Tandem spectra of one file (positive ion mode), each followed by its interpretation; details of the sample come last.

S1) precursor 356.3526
m/z 90.0561: 140,
m/z 100.0774: 121,
m/z 156.1370: 121 C9H18NO+,
m/z 286.2782: 150,
m/z 321.3137: 239 C22H41O+ loss of H2O + NH3,
m/z 331.2999: 255,
m/z 333.3035: 121,
m/z 338.3401: 999 C22H44NO+ loss of H2O,
m/z 339.3390: 303,
m/z 354.3065: 118
Interpretation: Composition C22H46NO2+; not identified further. Eluted at 428 s.

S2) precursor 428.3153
m/z 120.0807: 779 C8H10N+,
m/z 166.0854: 999 C9H12NO2+,
m/z 167.0906: 47,
m/z 428.3116: 194 C27H42NO3+ precursor
Interpretation: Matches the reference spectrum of FA 18:2 amide of phenylalanine: C27H41NO3, ion [M+H]+. Double-bond position and branching are not determined. Eluted at 436 s.

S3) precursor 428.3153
m/z 120.0812: 826 C8H10N+,
m/z 121.0832: 103,
m/z 166.0858: 999 C9H12NO2+,
m/z 167.0881: 135,
m/z 263.2356: 52 C18H31O+ loss of C9H11NO2,
m/z 382.3080: 66 C26H40NO+ loss of CH2O2,
m/z 428.3117: 365 C27H42NO3+ precursor
Interpretation: Lipid FA 18:2 amide of phenylalanine (C27H41NO3, [M+H]+), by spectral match. Eluted at 438 s.

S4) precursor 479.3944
m/z 85.1021: 222,
m/z 89.0602: 999,
m/z 133.0855: 881,
m/z 177.1113: 488,
m/z 241.2586: 78,
m/z 269.2466: 104,
m/z 283.1761: 492 C12H27O7+ loss of C14H28,
m/z 285.2740: 198,
m/z 329.3056: 84 C20H41O3+ loss of C6H14O4,
m/z 479.3931: 962 C26H55O7+ precursor
Interpretation: C26H55O7+; most likely C26H54O7 as [M+H]+. No structure assigned. Eluted at 439 s.
Candidates for C26H54O7 [M+H]+, with the chance of each: 0.47 3,6,9,12,15,18-Hexaoxadotriacontan-1-ol, CCCCCCCCCCCCCCOCCOCCOCCOCCOCCOCCO; 0.53 not listed

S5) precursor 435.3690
m/z 85.1035: 136,
m/z 89.0601: 766,
m/z 98.9854: 239,
m/z 133.0856: 619,
m/z 151.0950: 132 C6H15O4+,
m/z 177.1093: 237,
m/z 239.1492: 999 C10H23O6+ loss of C14H28,
m/z 377.2649: 118,
m/z 433.2888: 104,
m/z 435.3671: 764 C24H51O6+ precursor
Interpretation: C24H51O6+; most likely C24H50O6 as [M+H]+. No structure assigned. Eluted at 439 s.
Candidates for C24H50O6 [M+H]+, with the chance of each: 0.47 CCCCCCCCCCCCCCOCCOCCOCCOCCOCCO; 0.53 not listed

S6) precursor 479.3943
m/z 85.1023: 145,
m/z 89.0598: 837,
m/z 99.1168: 121 C7H15+,
m/z 113.1333: 76,
m/z 133.0866: 810,
m/z 177.1115: 473,
m/z 197.2278: 164,
m/z 283.1750: 624 C12H27O7+ loss of C14H28,
m/z 285.2754: 184,
m/z 479.3942: 999 C26H55O7+ precursor
Interpretation: C26H55O7+; most likely C26H54O7 as [M+H]+. No structure assigned. Eluted at 440 s.
Candidates for C26H54O7 [M+H]+, with the chance of each: 0.47 3,6,9,12,15,18-Hexaoxadotriacontan-1-ol, CCCCCCCCCCCCCCOCCOCCOCCOCCOCCOCCO; 0.53 not listed

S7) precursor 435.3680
m/z 85.1029: 70,
m/z 89.0604: 655,
m/z 98.9846: 145,
m/z 133.0856: 787,
m/z 134.0888: 77,
m/z 177.1103: 228,
m/z 239.1486: 652 C10H23O6+ loss of C14H28,
m/z 240.1557: 99,
m/z 285.2788: 95,
m/z 435.3679: 999 C24H51O6+ precursor
Interpretation: Level 3: related to the [M+H]+ ion of Laureth-5, CCCCCCCCCCCCOCCOCCOCCOCCOCCO, with +C2H4 (+28.0313 Da). Formula C24H50O6, [M+H]+. Reads as C2H4 more (chain two carbons longer, or two methyls). The formula is firmer than the structure. Eluted at 440 s.

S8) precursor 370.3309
m/z 86.0970: 551 C5H12N+,
m/z 132.1025: 999 C6H14NO2+,
m/z 133.1043: 90,
m/z 324.3216: 63,
m/z 352.3173: 54,
m/z 370.3300: 267 C22H44NO3+ precursor
Interpretation: C22H44NO3+; most likely C22H43NO3 as [M+H]+. No structure assigned. Class: Carboxylic acids and derivatives. Eluted at 453 s.
Candidates for C22H43NO3 [M+H]+, with the chance of each: 0.30 Leu-C16:0, CCCCCCCCCCCCCCCC(=O)NC(CC(C)C)C(=O)O; 0.09 N-Palmitoyl isoleucine, CCCCCCCCCCCCCCCC(=O)NC(C(=O)O)C(C)CC; 0.61 not listed

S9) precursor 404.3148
m/z 120.0805: 989 C8H10N+,
m/z 121.0866: 89,
m/z 137.1328: 67,
m/z 166.0848: 999 C9H12NO2+,
m/z 167.0837: 52,
m/z 231.2039: 49,
m/z 283.2612: 680 C18H35O2+ loss of C7H7NO,
m/z 284.2629: 169,
m/z 358.3109: 75 C24H40NO+ loss of CH2O2,
m/z 386.2894: 60
Interpretation: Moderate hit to Phe-C16:0, CCCCCCCCCCCCCCCC(=O)NC(Cc1ccccc1)C(=O)O; C25H41NO3 as [M+H]+. The formula is firmer than the structure. Branching and double-bond position are not determined by this spectrum. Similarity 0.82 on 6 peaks. Eluted at 453 s.

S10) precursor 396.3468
m/z 86.0973: 547,
m/z 132.1021: 999 C6H14NO2+,
m/z 133.1081: 54,
m/z 350.3395: 91 C23H44NO+ loss of CH2O2,
m/z 378.3405: 43,
m/z 396.3475: 316 C24H46NO3+ precursor
Interpretation: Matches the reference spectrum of FA 18:1 amide of leucine: C24H45NO3, ion [M+H]+. Eluted at 462 s.

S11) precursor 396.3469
m/z 86.0971: 559 C5H12N+,
m/z 132.1015: 999 C6H14NO2+,
m/z 133.1048: 73,
m/z 350.3393: 99 C23H44NO+ loss of CH2O2,
m/z 378.3362: 42,
m/z 396.3478: 401 C24H46NO3+ precursor
Interpretation: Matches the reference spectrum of FA 18:1 amide of leucine: C24H45NO3, ion [M+H]+. Double-bond position and branching are not determined. Eluted at 464 s.

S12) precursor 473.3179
m/z 173.0359: 33 C7H10O3P+,
m/z 249.0659: 341 C13H14O3P+,
m/z 250.0676: 65,
m/z 305.1292: 349 C17H22O3P+ loss of C12H24,
m/z 361.1921: 710 C21H30O3P+ loss of C8H16,
m/z 362.1955: 290,
m/z 417.2548: 781 C25H38O3P+ loss of C4H8,
m/z 418.2557: 164,
m/z 471.3303: 40,
m/z 473.3192: 999 C29H46O3P+ precursor
Interpretation: C29H46O3P+; most likely C29H45O3P as [M+H]+. No structure assigned. Class: Benzene and substituted derivatives. Eluted at 503 s.
Candidates for C29H45O3P [M+H]+, with the chance of each: 0.25 CC(C)(C)c1ccc(OP(C)(=O)Oc2ccc(C(C)(C)C)cc2C(C)(C)C)c(C(C)(C)C)c1; 0.14 bis(2,4-ditert-butylphenyl) methyl phosphite, COP(Oc1ccc(C(C)(C)C)cc1C(C)(C)C)Oc1ccc(C(C)(C)C)cc1C(C)(C)C; 0.11 Cc1cc(C(C)(C)C)c(OP(O)Oc2ccc(C(C)(C)C)cc2C(C)(C)C)c(C(C)(C)C)c1; 0.50 not listed

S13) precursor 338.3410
m/z 83.0870: 56,
m/z 97.1016: 43 C7H13+,
m/z 111.0807: 26 C7H11O+,
m/z 111.1172: 32 C8H15+,
m/z 128.1077: 28,
m/z 135.1172: 38 C10H15+,
m/z 303.3034: 63 C22H39+ loss of H2O + NH3,
m/z 321.3138: 163 C22H41O+ loss of NH3,
m/z 322.3203: 29,
m/z 338.3412: 999 C22H44NO+ precursor
Interpretation: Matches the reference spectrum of FA 22:1 amide: C22H43NO, ion [M+H]+. Eluted at 503 s.

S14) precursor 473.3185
m/z 249.0653: 439 C13H14O3P+,
m/z 250.0664: 59,
m/z 305.1292: 443 C17H22O3P+ loss of C12H24,
m/z 306.1320: 89,
m/z 361.1927: 999 C21H30O3P+ loss of C8H16,
m/z 362.1954: 212,
m/z 417.2538: 565 C25H38O3P+ loss of C4H8,
m/z 418.2570: 157,
m/z 471.3355: 89,
m/z 473.3177: 989 C29H46O3P+ precursor
Interpretation: C29H46O3P+; most likely C29H45O3P as [M+H]+. No structure assigned. Eluted at 504 s.
Candidates for C29H45O3P [M+H]+, with the chance of each: 0.25 CC(C)(C)c1ccc(OP(C)(=O)Oc2ccc(C(C)(C)C)cc2C(C)(C)C)c(C(C)(C)C)c1; 0.14 bis(2,4-ditert-butylphenyl) methyl phosphite, COP(Oc1ccc(C(C)(C)C)cc1C(C)(C)C)Oc1ccc(C(C)(C)C)cc1C(C)(C)C; 0.11 Cc1cc(C(C)(C)C)c(OP(O)Oc2ccc(C(C)(C)C)cc2C(C)(C)C)c(C(C)(C)C)c1; 0.50 not listed

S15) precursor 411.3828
m/z 95.0878: 57,
m/z 98.9906: 60,
m/z 99.1167: 68 C7H15+,
m/z 109.1013: 999 C8H13+,
m/z 110.1106: 104,
m/z 123.1172: 81 C9H15+,
m/z 127.1134: 165,
m/z 267.2615: 60,
m/z 285.2955: 54,
m/z 393.3735: 101 C26H49O2+ loss of H2O
Interpretation: Composition C26H51O3+; not identified further. Eluted at 505 s.
Candidates for C26H50O3 [M+H]+, with the chance of each: 0.15 4-(oxolan-2-yl)butan-2-yl octadecanoate, CCCCCCCCCCCCCCCCCC(=O)OC(C)CCC1CCCO1; 0.04 6-(oxiran-2-yl)hexyl octadecanoate, CCCCCCCCCCCCCCCCCC(=O)OCCCCCCC1CO1; 0.81 not listed

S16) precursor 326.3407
m/z 85.1019: 22 C6H13+,
m/z 99.1189: 22,
m/z 186.2183: 36,
m/z 198.1792: 23,
m/z 229.1935: 47,
m/z 267.1037: 32,
m/z 268.2986: 24 C18H38N+ loss of C3H6O,
m/z 284.2923: 253 C18H38NO+ loss of C3H6,
m/z 285.2926: 35,
m/z 326.3424: 999 C21H44NO+ precursor
Interpretation: Composition C21H44NO+; not identified further. Eluted at 508 s.
Candidates for C21H43NO [M+H]+, with the chance of each: 0.13 N-propyloctadecanamide, CCCCCCCCCCCCCCCCCC(=O)NCCC; 0.87 not listed

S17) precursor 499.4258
m/z 160.0752: 999 C10H10NO+,
m/z 161.0787: 116,
m/z 177.1014: 139 C10H13N2O+,
m/z 497.3792: 41,
m/z 499.4250: 586 C32H55N2O2+ precursor
Interpretation: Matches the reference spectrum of N-behenoyl-5-hydroxytryptamide. Formula C32H54N2O2, ion [M+H]+, structure CCCCCCCCCCCCCCCCCCCCCC(=O)NCCc1c[nH]c2ccc(O)cc12. Branching and double-bond position are not determined by this spectrum. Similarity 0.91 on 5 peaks. Eluted at 518 s.

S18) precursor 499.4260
m/z 160.0751: 999 C10H10NO+,
m/z 161.0788: 133,
m/z 177.1021: 187 C10H13N2O+,
m/z 497.3834: 130,
m/z 499.4267: 847 C32H55N2O2+ precursor
Interpretation: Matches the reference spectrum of N-behenoyl-5-hydroxytryptamide. Formula C32H54N2O2, ion [M+H]+, structure CCCCCCCCCCCCCCCCCCCCCC(=O)NCCc1c[nH]c2ccc(O)cc12. Chain isomers are possible. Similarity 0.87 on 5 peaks. Eluted at 518 s.

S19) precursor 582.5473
m/z 98.9839: 196,
m/z 252.2665: 170 C17H34N+,
m/z 264.2671: 999 C18H34N+,
m/z 265.2745: 193,
m/z 282.2815: 137,
m/z 435.3628: 197,
m/z 528.5129: 121 C36H66NO+ loss of 3 H2O,
m/z 546.5245: 129 C36H68NO2+ loss of 2 H2O,
m/z 564.5345: 575 C36H70NO3+ loss of H2O,
m/z 565.5391: 280
Interpretation: C36H72NO4+; most likely C36H71NO4 as [M+H]+. No structure assigned. Eluted at 531 s.

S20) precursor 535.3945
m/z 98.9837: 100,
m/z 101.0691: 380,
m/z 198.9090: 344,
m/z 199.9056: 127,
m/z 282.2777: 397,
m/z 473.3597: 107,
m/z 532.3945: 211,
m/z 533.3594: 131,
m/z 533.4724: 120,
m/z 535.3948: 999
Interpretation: Not annotated. Eluted at 543 s.

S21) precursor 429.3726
m/z 163.1147: 99,
m/z 165.0566: 73,
m/z 165.0898: 499 C10H13O2+,
m/z 167.0724: 86,
m/z 175.1102: 64 C12H15O+,
m/z 177.0891: 64,
m/z 191.1047: 181,
m/z 205.1221: 115 C13H17O2+,
m/z 217.1219: 99 C14H17O2+,
m/z 429.3729: 999 C29H49O2+ precursor
Interpretation: Composition C29H49O2+; not identified further. Eluted at 547 s.

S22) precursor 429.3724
m/z 151.0751: 32 C9H11O2+,
m/z 163.1119: 72 C11H15O+,
m/z 165.0903: 335 C10H13O2+,
m/z 167.0691: 46,
m/z 177.0885: 60,
m/z 191.1060: 52 C12H15O2+,
m/z 205.1211: 34 C13H17O2+,
m/z 219.1402: 32,
m/z 427.2992: 33,
m/z 429.3718: 999 C29H49O2+ precursor
Interpretation: Composition C29H49O2+; not identified further. Class: Prenol lipids. Eluted at 549 s.
Candidates, with the chance of each: 0.12 Cc1c(C)c2c(c(C)c1O)C=CC(C)(CCCC(C)CCCC(C)CCCC(C)C)O2 as [M+H]+; 0.09 Tocopherylquinone, CC1=C(C)C(=O)C(CCC(C)(O)CCCC(C)CCCC(C)CCCC(C)C)=C(C)C1=O as [M+H-H2O]+; 0.04 Cc1c(C)c2c(c(C)c1O)CCC(C)(CCCC(C)CCCC(C)CCCC(C)(C)O)O2 as [M+H-H2O]+; 0.03 13-hydroxy-alpha-tocopherol, Cc1c(C)c2c(c(C)c1O)CCC(C)(CCCC(C)CCCC(C)CCCC(C)CO)O2 as [M+H-H2O]+; 0.72 not listed

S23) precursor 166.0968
m/z 83.0630: 39,
m/z 84.0462: 102,
m/z 124.0871: 521 C6H10N3+ loss of C2H2O,
m/z 125.0875: 107,
m/z 126.0666: 31 C5H8N3O+ loss of C3H4,
m/z 142.9718: 33,
m/z 148.0871: 38 C8H10N3+ loss of H2O,
m/z 166.0971: 999 C8H12N3O+ precursor
Interpretation: C8H12N3O+; most likely C8H11N3O as [M+H]+. No structure assigned. Eluted at 558 s.

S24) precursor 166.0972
m/z 83.0614: 37,
m/z 84.0453: 116,
m/z 123.0924: 62 C7H11N2+ loss of HNCO,
m/z 124.0865: 691 C6H10N3+ loss of C2H2O,
m/z 125.0676: 44,
m/z 147.0898: 31,
m/z 166.0963: 999 C8H12N3O+ precursor
Interpretation: C8H12N3O+; most likely C8H11N3O as [M+H]+. No structure assigned. Eluted at 561 s.
Candidates for C8H11N3O [M+H]+, with the chance of each: 0.05 N-(4,6-dimethylpyrimidin-2-yl)acetamide, CC(=O)Nc1nc(C)cc(C)n1; 0.05 N-(2,5-dimethylpyrimidin-4-yl)acetamide, CC(=O)Nc1nc(C)ncc1C (in silico); 0.90 not listed

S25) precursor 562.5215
m/z 124.0871: 420,
m/z 126.0672: 691,
m/z 262.2537: 999 C18H32N+,
m/z 264.2669: 746 C18H34N+,
m/z 265.2692: 351,
m/z 282.2786: 444 C18H36NO+,
m/z 544.5034: 982 C36H66NO2+ loss of H2O,
m/z 545.5154: 357 C36H67NO2+•,
m/z 559.3783: 611,
m/z 560.3878: 541
Interpretation: Level 3: Cer 36:3;O2 | C36H67NO3 | [M+H]+. Eluted at 569 s.

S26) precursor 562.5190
m/z 252.2694: 126 C17H34N+,
m/z 262.2521: 125 C18H32N+,
m/z 264.2679: 789 C18H34N+,
m/z 265.2716: 265,
m/z 282.2763: 332,
m/z 310.3103: 183 C20H40NO+,
m/z 544.5079: 999 C36H66NO2+ loss of H2O,
m/z 545.5087: 433,
m/z 559.3769: 221,
m/z 560.3932: 144
Interpretation: Fragments are those of a ceramide. Mass fits Cer 18:1;O2/18:2, C36H67NO3, as [M+H]+. Double-bond positions are not determined. Eluted at 570 s.

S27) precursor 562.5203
m/z 126.0661: 143,
m/z 262.2536: 161 C18H32N+,
m/z 264.2685: 963 C18H34N+,
m/z 265.2704: 152,
m/z 282.2811: 174,
m/z 310.3089: 152 C20H40NO+,
m/z 544.5070: 999 C36H66NO2+ loss of H2O,
m/z 545.5128: 414,
m/z 559.3816: 109,
m/z 560.3852: 134
Interpretation: Cer 18:1;O2/18:2, C36H67NO3, [M+H]+; ceramide by its class-specific fragments. Eluted at 572 s.

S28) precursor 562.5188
m/z 123.1171: 178 C9H15+,
m/z 125.0899: 189,
m/z 264.2694: 979 C18H34N+,
m/z 265.2677: 313,
m/z 282.2795: 372 C18H36NO+,
m/z 310.3098: 347 C20H40NO+,
m/z 544.5084: 999 C36H66NO2+ loss of H2O,
m/z 545.5007: 321,
m/z 559.3873: 380,
m/z 559.5134: 296
Interpretation: ceramide; Cer 18:1;O2/18:2; C36H67NO3; [M+H]+. Double-bond positions are not determined. Eluted at 573 s.

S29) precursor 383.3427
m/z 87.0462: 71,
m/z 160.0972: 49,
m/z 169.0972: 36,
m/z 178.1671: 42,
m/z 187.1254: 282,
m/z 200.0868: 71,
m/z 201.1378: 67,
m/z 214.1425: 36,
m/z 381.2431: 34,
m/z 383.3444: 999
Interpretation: No annotation. Eluted at 590 s.

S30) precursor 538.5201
m/z 252.2683: 154 C17H34N+,
m/z 264.2673: 999 C18H34N+,
m/z 265.2707: 251,
m/z 282.2785: 163 C18H36NO+,
m/z 283.2743: 60,
m/z 490.5107: 92,
m/z 502.5007: 57,
m/z 520.5129: 451,
m/z 521.5105: 137,
m/z 538.5245: 102
Interpretation: [M+H]+ of Cer 18:1;O2/16:0, C34H67NO3 (rule-based lipid annotation). Double-bond positions are not determined. Eluted at 595 s.

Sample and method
Organism: Homo sapiens
Acquired on: maXis impact HD
Extract: 90% ethanol-water
Material: stool (fecal swab)
Method: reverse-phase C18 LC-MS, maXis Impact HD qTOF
Data set: American Gut Phase 1 - Metabolomics
